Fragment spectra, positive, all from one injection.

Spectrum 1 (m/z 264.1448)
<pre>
  84.080 6
  86.097 7 C5H12N+ (C6H10O6 lost)
  87.031 8
  126.091 12 C7H12NO+ (C4H10O5 lost)
  132.103 6 C6H14NO2+ (C5H8O4 lost)
  142.086 6 C7H12NO2+ (C4H10O4 lost)
  145.074 19
  182.118 8 C10H16NO2+ (CH6O4 lost)
  200.129 61 C10H18NO3+ (CH2O2 + H2O lost)
  201.132 8
  218.139 17 C10H20NO4+ (CH2O2 lost)
  228.124 46 C11H18NO4+ (2 H2O lost)
  246.135 100 C11H20NO5+ (H2O lost)
  247.138 16
</pre>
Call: C11H22NO6+; most likely C11H21NO6 as [M+H]+. No structure assigned. It comes off at 31 s.
Chance of each structure for C11H21NO6 [M+H]+: CC(C)CC(NCC(=O)C(O)C(O)CO)C(=O)O, p=0.19; CC(C)CC(NCC1(O)OCC(O)C1O)C(=O)O (in silico), p=0.06; other, p=0.75

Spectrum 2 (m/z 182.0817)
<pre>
  91.054 16 C7H7+ (C2H5NO3 lost)
  95.049 7 C6H7O+ (C3H5NO2 lost)
  119.049 20 C8H7O+ (CH5NO2 lost)
  123.044 33 C7H7O2+ (C2H5NO lost)
  136.076 100 C8H10NO+ (CH2O2 lost)
  137.077 8
  147.044 15 C9H7O2+ (H2O + NH3 lost)
  165.055 65 C9H9O3+ (NH3 lost)
  166.059 6
  182.082 26 C9H12NO3+ (precursor)
</pre>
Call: Tyrosine, C9H11NO3, [M+H]+, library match (level 2). SMILES NC(Cc1ccc(O)cc1)C(=O)O. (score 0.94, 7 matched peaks). It comes off at 31 s.

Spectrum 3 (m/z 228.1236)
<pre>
  84.960 10
  85.104 6
  86.094 6
  105.034 38 C7H5O+ (C4H13NO3 lost)
  123.119 8
  127.075 8 C7H11O2+ (C4H7NO2 lost)
  149.060 100 C9H9O2+ (C2H9NO2 lost)
  150.064 22
  155.031 7
  157.056 6
  167.069 15
  177.054 13
  186.970 7
  210.992 7
</pre>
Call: Composition C11H18NO4+; not identified further. It comes off at 52 s.

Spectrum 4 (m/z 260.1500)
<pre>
  86.096 15 C5H12N+ (C7H10O5 lost)
  87.031 15
  88.039 15 C3H6NO2+ (C9H16O3 lost)
  126.089 7
  145.074 27
  156.104 13
  196.138 12
  214.144 100 C11H20NO3+ (CH2O2 lost)
  215.148 21
  232.155 17 C11H22NO4+ (CO lost)
  233.155 8
  242.139 57 C12H20NO4+ (H2O lost)
  243.140 9
  260.150 62 C12H22NO5+ (precursor)
</pre>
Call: Composition C12H22NO5+; not identified further. It comes off at 86 s.

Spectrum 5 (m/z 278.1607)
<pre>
  86.097 7 C5H12N+ (C7H12O6 lost)
  87.031 5
  140.107 6 C8H14NO+ (C4H10O5 lost)
  145.073 12
  214.145 41 C11H20NO3+ (CH2O2 + H2O lost)
  215.149 5
  232.155 13 C11H22NO4+ (CH2O2 lost)
  242.140 42 C12H20NO4+ (2 H2O lost)
  243.143 4
  260.150 100 C12H22NO5+ (H2O lost)
  261.153 15
</pre>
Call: C12H24NO6+; most likely C12H23NO6 as [M+H]+. No structure assigned. It comes off at 86 s.

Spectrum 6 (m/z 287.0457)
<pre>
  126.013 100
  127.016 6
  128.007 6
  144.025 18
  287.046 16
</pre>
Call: Unassigned. It comes off at 88 s.

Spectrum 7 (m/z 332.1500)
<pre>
  105.033 17 C7H5O+
  126.011 6
  149.060 100 C9H9O2+ (C9H13NO3 lost)
  150.064 12
</pre>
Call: Composition C18H22NO5+; not identified further. Another ion of the same compound would help confirm this. It comes off at 111 s.

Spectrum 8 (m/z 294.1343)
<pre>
  87.030 26
  91.053 28 C7H7+
  103.054 12 C8H7+ (C7H13NO5 lost)
  105.068 12
  120.081 55 C8H10N+ (C7H10O5 lost)
  130.065 25 C9H8N+ (C6H12O5 lost)
  132.081 39 C9H10N+ (C6H10O5 lost)
  144.080 15 C10H10N+ (C5H10O5 lost)
  145.073 36
  174.091 14 C11H12NO+ (C4H8O4 lost)
  248.130 87
  276.124 100 C15H18NO4+ (H2O lost)
  277.127 18
  294.134 82 C15H20NO5+ (precursor)
</pre>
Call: Composition C15H20NO5+; not identified further. It comes off at 154 s.

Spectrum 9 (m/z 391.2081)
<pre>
  86.097 11 C5H12N+
  116.070 11 C5H10NO2+
  164.106 8 C10H14NO+
  212.129 15 C11H18NO3+ (C6H13NO5 lost)
  229.155 14 C11H21N2O3+ (C6H10O5 lost)
  230.140 52
  231.143 6
  242.102 6 C11H16NO5+ (C6H15NO3 lost)
  307.167 38 C16H23N2O4+ (CH8O4 lost)
  337.174 5
  355.188 100 C17H27N2O6+ (2 H2O lost)
  356.191 10
  373.197 28 C17H29N2O7+ (H2O lost)
  391.208 28 C17H31N2O8+ (precursor)
</pre>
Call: C17H31N2O8+; most likely C17H30N2O8 as [M+H]+. No structure assigned. It comes off at 157 s.
Chance of each structure for C17H30N2O8 [M+H]+: CC(C)CC(NCC(=O)C(O)C(O)C(O)CO)C(=O)N1CCCC1C(=O)O (in silico), p=0.17; CCC(C)C(NCC(=O)C(O)C(O)C(O)CO)C(=O)N1CCCC1C(=O)O (in silico), p=0.03; other, p=0.80

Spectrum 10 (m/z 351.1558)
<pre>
  118.065 58 C8H8N+
  130.065 52 C9H8N+
  132.081 41 C9H10N+
  144.081 65 C10H10N+
  146.061 92 C9H8NO+
  156.074 40
  168.081 32 C12H10N+ (C5H13NO6 lost)
  188.072 100 C11H10NO2+ (C6H13NO4 lost)
  202.074 40 C11H10N2O2+•
  229.098 68 C13H13N2O2+ (C4H10O4 lost)
  271.111 34
  315.135 47 C17H19N2O4+ (2 H2O lost)
  316.118 75 C17H18NO5+ (H2O + NH3 lost)
  333.146 70 C17H21N2O5+ (H2O lost)
</pre>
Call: C17H23N2O6+; most likely C17H22N2O6 as [M+H]+. No structure assigned. It comes off at 159 s.

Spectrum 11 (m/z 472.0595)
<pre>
  82.065 15 C5H8N+
  94.064 17 C6H8N+
  99.026 15 C5H7S+
  106.065 23 C7H8N+
  126.012 100 C4H4N3S+
  140.053 33 C7H10NS+
  149.072 17 C8H9N2O+
  183.059 91 C8H11N2OS+
  245.035 29
  303.025 37
  350.094 21
  384.080 73 C14H18N5O4S2+ (C2O4 lost)
  428.071 45 C15H18N5O6S2+ (CO2 lost)
  472.062 22 C16H18N5O8S2+ (precursor)
</pre>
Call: C16H18N5O8S2+; most likely C16H17N5O8S2 as [M+H]+. No structure assigned. It comes off at 162 s.
Chance of each structure for C16H17N5O8S2 [M+H]+: CC=C1CSC(C(NC(=O)C(=NOCC(=O)O)c2csc(N)n2)C(=O)O)N=C1C(=O)O, p=0.11; CC1OC(=O)C2=C1CSC(C(NC(=O)C(=NOCC(=O)O)c1csc(N)n1)C(=O)O)N2, p=0.03; other, p=0.86

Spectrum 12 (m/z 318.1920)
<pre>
  83.086 11 C6H11+
  84.081 7 C5H10N+
  85.028 52 C4H5O2+
  102.092 66 C5H12NO+
  111.078 7
  123.117 16 C9H15+ (C6H13NO6 lost)
  139.076 11 C8H11O2+ (C7H17NO4 lost)
  157.086 14 C8H13O3+ (C7H15NO3 lost)
  175.096 9 C8H15O4+ (C7H13NO2 lost)
  182.057 6
  197.080 7
  259.120 17
  316.212 54
  318.193 100 C15H28NO6+ (precursor)
</pre>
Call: [M+H]+ of CAR 8:1;O2, C15H27NO6 (rule-based lipid annotation). Only the carbons, unsaturation and extra oxygens of the chain are known. It comes off at 162 s.

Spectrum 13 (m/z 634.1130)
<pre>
  86.095 21
  126.013 59
  127.044 20
  187.109 29
  428.070 30
  454.052 66
  472.060 21
  572.112 28 C27H16F2N7O6+ (CH2O3 lost)
  580.084 30
  590.125 22 C27H18F2N7O7+ (CO2 lost)
  598.084 22
  616.104 100 C28H16F2N7O8+ (H2O lost)
  617.102 31
  634.113 87 C28H18F2N7O9+ (precursor)
</pre>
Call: Best formula C28H17F2N7O9 as [M+H]+; not identified further. It comes off at 163 s.

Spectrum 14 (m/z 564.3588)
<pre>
  87.043 6
  89.060 100 C4H9O2+ (piece *CCOCCO)
  131.069 7
  133.086 99 C6H13O3+ (piece *CCOCCOCCO)
  134.089 9
  177.112 59 C8H17O4+ (piece *CCOCCOCCOCCO)
  178.114 5
  221.139 18 C10H21O5+ (piece *CCOCCOCCOCCOCCO)
  265.163 10
  309.191 6 C14H29O7+ (piece *CCOCCOCCOCCOCCOCCOCCO)
  503.310 7
  547.332 53 C24H51O13+ (NH3 lost)
  548.335 19
  564.362 11 C24H54NO13+ (precursor)
</pre>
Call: C24H50O13, seen as [M+NH4]+; assigned to dodecaethylene glycol, OCCOCCOCCOCCOCCOCCOCCOCCOCCOCCOCCOCCO. Class: Organooxygen compounds. It comes off at 170 s.
Chance of each structure for C24H50O13 [M+NH4]+: dodecaethylene glycol, OCCOCCOCCOCCOCCOCCOCCOCCOCCOCCOCCOCCO, p=0.97; other, p=0.03

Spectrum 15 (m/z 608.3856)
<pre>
  87.044 12 C4H7O2+
  89.060 88 C4H9O2+
  103.040 10
  133.086 100 C6H13O3+
  134.089 8
  175.099 6
  177.113 49 C8H17O4+
  178.117 12
  221.141 20 C13H19NO2+•
  265.167 6
  309.193 7
  591.359 46
  592.359 17
  608.385 21 C26H58NO14+ (precursor)
</pre>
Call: Formula C26H54O14, ion [M+NH4]+. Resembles HO-PEG13-OH (C(CO)OCCOCCOCCOCCOCCOCCOCCOCCOCCOCCOCCOCCO) but not peak for peak; possibly an isomer. It comes off at 171 s.

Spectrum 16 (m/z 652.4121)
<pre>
  87.044 8 C4H7O2+
  89.059 79 C4H9O2+
  131.072 6
  133.086 100 C6H13O3+
  175.098 8
  177.113 64 C8H17O4+
  178.117 8
  221.140 16 C10H21O5+
  265.164 9
  309.195 8
  337.106 13
  635.386 67 C28H59O15+ (NH3 lost)
  636.391 22
  652.412 48 C28H62NO15+ (precursor)
</pre>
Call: [M+NH4]+ of C28H58O15. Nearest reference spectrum HO-PEG14-OH, C(COCCOCCOCCOCCOCCOCCOCCOCCOCCOCCO)OCCOCCOCCO; the fit is partial, so an isomer is as likely. It comes off at 172 s.

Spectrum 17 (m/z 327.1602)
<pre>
  80.054 8
  89.059 13
  102.068 10
  133.086 16
  137.060 100 C8H9O2+ (C12H14O2 lost)
  155.109 8
  163.076 29 C10H11O2+ (C10H12O2 lost)
  181.055 9
  207.145 8
  211.079 9
  295.135 9
  325.161 9
  325.217 21
  327.160 8 C20H23O4+ (precursor)
</pre>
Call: Composition C20H23O4+; not identified further. It comes off at 172 s.
Chance of each structure for C20H26O6 [M+H-2H2O]+: Secoisolariciresinol, COc1cc(CC(CO)C(CO)Cc2ccc(O)c(OC)c2)ccc1O, p=0.26; other, p=0.74

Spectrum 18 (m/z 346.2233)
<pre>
  85.028 19 C4H5O2+
  89.060 7 C4H9O2+
  121.101 3 C9H13+
  133.087 4 C6H13O3+
  137.060 11 C8H9O2+
  139.112 4 C9H15O+
  163.076 6 C10H11O2+ (C7H21NO4 lost)
  177.113 2 C8H17O4+ (C9H15NO2 lost)
  185.118 6 C10H17O3+ (C7H15NO3 lost)
  203.128 16 C10H19O4+ (C7H13NO2 lost)
  241.146 2 C16H19NO+•
  269.139 3 C14H21O5+ (C3H11NO lost)
  287.151 11
  346.224 100 C17H32NO6+ (precursor)
</pre>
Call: Lipid: CAR 10:1;O2 (C17H31NO6, [M+H]+). The places of the oxygens and of any double bond are not determined. It comes off at 173 s.

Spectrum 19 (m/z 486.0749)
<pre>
  99.025 20 C2H5F2O2+
  125.004 17
  126.012 76
  161.035 18
  237.050 27
  241.066 36
  329.000 20 C10H6FN4O6S+ (C5H8FN5 lost)
  361.026 18 C12H6FN8O3S+ (C3H8FNO3 lost)
  408.099 23 C14H12F2N9O4+ (CH2O2S lost)
  442.086 40 C14H14F2N9O4S+ (CO2 lost)
  454.051 100 C14H10F2N9O5S+ (CH4O lost)
  455.052 21
  468.064 24 C15H12F2N9O5S+ (H2O lost)
  486.076 80 C15H14F2N9O6S+ (precursor)
</pre>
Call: Formula only (level 4): C15H13F2N9O6S, [M+H]+. It comes off at 175 s.

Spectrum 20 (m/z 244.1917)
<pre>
  95.087 5
  123.045 5 C7H7O2+ (C6H19NO lost)
  125.060 5 C7H9O2+ (C6H17NO lost)
  130.122 17 C7H16NO+ (C6H10O2 lost)
  170.196 5
  178.159 5 C12H20N+ (CH6O3 lost)
  180.175 10 C12H22N+ (CH2O2 + H2O lost)
  198.186 100 C12H24NO+ (CH2O2 lost)
  199.187 12
  244.195 31
</pre>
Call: C13H26NO3+; most likely C13H25NO3 as [M+H]+. No structure assigned. It comes off at 178 s.

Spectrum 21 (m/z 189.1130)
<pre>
  83.085 14 C6H11+ (C3H6O4 lost)
  97.101 49 C7H13+ (C2H4O4 lost)
  107.086 11 C8H11+ (CH6O4 lost)
  111.080 5
  125.097 100 C8H13O+ (CH2O2 + H2O lost)
  126.102 8
  135.081 9 C9H11O+ (3 H2O lost)
  143.107 9 C8H15O2+ (CH2O2 lost)
  153.091 6 C9H13O2+ (2 H2O lost)
  171.103 74
  189.113 96 C9H17O4+ (precursor)
</pre>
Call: Composition C9H17O4+; not identified further. Class: Fatty Acyls. It comes off at 179 s.

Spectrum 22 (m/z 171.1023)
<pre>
  79.053 4
  83.085 43 C6H11+ (C3H4O3 lost)
  84.090 6
  93.069 8 C7H9+ (C2H6O3 lost)
  97.101 100 C7H13+ (C2H2O3 lost)
  98.105 12
  107.086 21 C8H11+ (CH2O2 + H2O lost)
  111.081 6 C7H11O+ (C2H4O2 lost)
  125.097 72 C8H13O+ (CH2O2 lost)
  171.099 6
</pre>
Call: Composition C9H15O3+; not identified further. It comes off at 179 s.
Chance of each structure for C9H14O3 [M+H]+: 3-butyl-3-methyloxolane-2,5-dione, CCCCC1(C)CC(=O)OC1=O, p=0.06; 4-butyloxane-2,6-dione, CCCCC1CC(=O)OC(=O)C1, p=0.04; other, p=0.90

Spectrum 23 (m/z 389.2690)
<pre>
  141.070 10 C11H9+
  143.086 13 C11H11+
  145.101 15 C11H13+
  157.101 10 C12H13+
  183.119 11
  185.132 12 C14H17+
  197.133 11 C15H17+ (C9H20O4 lost)
  211.148 16 C16H19+ (C8H18O4 lost)
  335.239 21 C24H31O+ (3 H2O lost)
  353.249 100 C24H33O2+ (2 H2O lost)
  354.253 20
  371.260 74
  372.262 12
  389.272 12 C24H37O4+ (precursor)
</pre>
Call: Composition C24H37O4+; not identified further. Class: Steroids and steroid derivatives. It comes off at 190 s.
Chance of each structure: 3beta-Hydroxy-11-oxo-5beta-chol-8-en-24-oic Acid, CC(CCC(=O)O)C1CCC2C3=C(C(=O)CC21C)C1(C)CCC(O)CC1CC3 as [M+H]+, p=0.04; 3,12-Diketocholanic acid, CC(CCC(=O)O)C1CCC2C3CCC4CC(=O)CCC4(C)C3CC(=O)C12C as [M+H]+, p=0.04; 3beta,7alpha,12alpha-Trihydroxychol-5-en-24-oic Acid, CC(CCC(=O)O)C1CCC2C3C(O)C=C4CC(O)CCC4(C)C3CC(O)C12C as [M+H-H2O]+, p=0.03; other, p=0.89

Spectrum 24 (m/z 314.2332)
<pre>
  85.028 38 C4H5O2+
  105.033 18 C7H5O+
  106.036 4
  149.060 100 C9H9O2+ (C8H23NO2 lost)
  150.063 12
  153.129 4 C10H17O+ (C7H15NO3 lost)
  209.122 4
  255.165 12
  314.236 31 C17H32NO4+ (precursor)
</pre>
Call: Composition C17H32NO4+; not identified further. Class: Fatty Acyls. It comes off at 202 s.

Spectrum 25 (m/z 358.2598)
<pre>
  81.070 19 C6H9+
  83.086 4 C6H11+
  85.029 8 C4H5O2+
  95.085 20 C7H11+
  105.033 5 C7H5O+
  137.133 19 C10H17+
  138.138 2
  144.100 2
  145.048 2
  155.144 12 C10H19O+
  163.077 10 C10H11O2+ (C9H25NO3 lost)
  299.185 5 C16H27O5+ (C3H9N lost)
  300.192 2
  358.261 100 C19H36NO5+ (precursor)
</pre>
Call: Composition C19H36NO5+; not identified further. It comes off at 204 s.

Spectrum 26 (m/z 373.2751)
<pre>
  93.070 22 C7H9+
  105.069 21
  107.085 20 C8H11+
  121.104 21
  133.101 32 C10H13+
  145.101 19 C11H13+
  147.114 21
  149.061 27 C9H9O2+
  159.117 50 C12H15+
  173.133 24 C13H17+
  337.254 25 C24H33O+ (2 H2O lost)
  355.264 100 C24H35O2+ (H2O lost)
  356.268 44
  373.270 28
</pre>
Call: Composition C24H37O3+; not identified further. It comes off at 207 s.
Chance of each structure for C24H38O4 [M+H-H2O]+: 3a,7k-chenodeoxy-cholic-acid, CC(CCC(=O)O)C1CCC2C3C(=O)CC4CC(O)CCC4(C)C3CCC12C, p=0.10; other, p=0.90

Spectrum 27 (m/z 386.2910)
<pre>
  79.054 3 C6H7+
  81.069 3 C6H9+
  85.028 30 C4H5O2+
  95.085 3 C7H11+
  109.101 2 C8H13+
  144.102 2 C7H14NO2+
  171.113 2
  189.117 2
  189.166 3
  197.130 2
  285.081 3
  353.255 3
  371.258 2
  386.291 100 C21H40NO5+ (precursor)
</pre>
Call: acylcarnitine; CAR 14:1;O; C21H39NO5; [M+H]+. It comes off at 208 s.

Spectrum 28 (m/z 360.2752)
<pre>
  85.028 75 C4H5O2+
  105.035 10
  108.088 6
  127.111 4
  144.102 5 C7H14NO2+
  145.050 11 C6H9O4+
  149.094 5
  163.076 21 C10H11O2+ (C9H27NO3 lost)
  167.067 3
  204.104 3
  210.061 4
  283.201 5
  358.262 8
  360.275 100 C19H38NO5+ (precursor)
</pre>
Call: Lipid: CAR 12:0;O (C19H37NO5, [M+H]+). It comes off at 216 s.

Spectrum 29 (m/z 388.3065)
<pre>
  85.028 29 C4H5O2+
  86.030 1
  95.085 1 C7H11+
  144.102 2 C7H14NO2+
  191.180 2 C14H23+ (C7H19NO5 lost)
  209.193 2
  311.224 12
  312.227 2
  388.308 100 C21H42NO5+ (precursor)
</pre>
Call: Fragments are those of a acylcarnitine. Mass fits CAR 14:0;O, C21H41NO5, as [M+H]+. Only the carbons, unsaturation and extra oxygens of the chain are known. It comes off at 221 s.

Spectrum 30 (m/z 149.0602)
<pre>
  77.038 6 C6H5+ (C3H4O2 lost)
  79.054 2 C6H7+ (C3H2O2 lost)
  101.850 2
  105.033 17 C7H5O+ (C2H4O lost)
  106.035 2
  131.084 2
  149.060 100 C9H9O2+ (precursor)
</pre>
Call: Composition C9H9O2+; not identified further. May be an in-source fragment. It comes off at 221 s.

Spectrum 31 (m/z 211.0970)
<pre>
  79.054 8 C6H7+ (C5H8O4 lost)
  81.034 12 C5H5O+ (C6H10O3 lost)
  83.049 6 C5H7O+ (C6H8O3 lost)
  95.049 10 C6H7O+ (C5H8O3 lost)
  105.034 61 C7H5O+ (C4H10O3 lost)
  109.101 5 C8H13+ (C3H2O4 lost)
  119.074 4
  123.040 7
  123.115 5
  149.015 5
  149.059 100 C9H9O2+ (C2H6O2 lost)
  150.065 10
  157.102 13
  193.123 17
</pre>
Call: Composition C11H15O4+; not identified further. It comes off at 221 s.
Chance of each structure for C11H14O4 [M+H]+: 2-(2-Hydroxyethoxy)ethyl benzoate, O=C(OCCOCCO)c1ccccc1, p=0.15; other, p=0.85

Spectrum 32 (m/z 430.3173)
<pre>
  81.069 15 C6H9+
  85.028 10 C4H5O2+
  95.083 8
  119.086 9 C9H11+
  121.100 17 C9H13+
  125.095 8
  144.103 8
  163.113 9
  191.179 11 C14H23+
  205.053 11
  207.049 8
  277.145 9
  428.324 9
  430.315 100 C23H44NO6+ (precursor)
</pre>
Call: acylcarnitine; CAR 16:1;O2; C23H43NO6; [M+H]+. The places of the oxygens and of any double bond are not determined. It comes off at 224 s.

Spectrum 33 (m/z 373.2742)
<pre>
  81.067 16
  109.102 11
  145.099 11
  149.061 20 C9H9O2+
  159.118 11 C12H15+
  161.133 16 C12H17+
  171.121 9
  173.135 12
  199.147 13
  337.247 13
  353.247 13
  355.264 100 C24H35O2+ (H2O lost)
  356.266 17
  373.275 44 C24H37O3+ (precursor)
</pre>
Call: Composition C24H37O3+; not identified further. May be an in-source fragment. It comes off at 228 s.

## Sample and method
Sample origin: Homo sapiens
MS platform: maXis
Extract: 90% ethanol
Cesarean delivery: No
Material: stool
Clinical group: rotavirus vaccine responder
Treatment: antibiotic use: <1 month
Project: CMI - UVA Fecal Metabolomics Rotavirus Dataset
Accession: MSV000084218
